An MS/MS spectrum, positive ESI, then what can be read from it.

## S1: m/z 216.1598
95.0857 14 C7H11+
97.0649 63 C6H9O+
99.0442 27 C5H7O2+
101.0598 22 C5H9O2+
109.0653 15 C7H9O+
111.0442 57 C6H7O2+
111.0808 24 C7H11O+
121.1015 29 C9H13+ (C2H9NO3 lost)
123.0808 100
137.0968 14 C9H13O+ (C2H9NO2 lost)
139.0756 20 C8H11O2+ (C3H11NO lost)
155.0707 23
181.0859 28
199.0972 29
Interpretation: Ion C11H22NO3+, likely [M+NH4]+ of C11H18O3; structure open. Estimated probability 0.98. RT = 2.6 min

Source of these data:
Organism or sample type: Homo sapiens
Acquired on: Q Exactive
Treatment: peroxymonosulfate bleaching
Method: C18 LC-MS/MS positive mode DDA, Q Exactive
Material: tooth crown (enamel and dentin)
Dataset: phase 3 300 human teeth samples
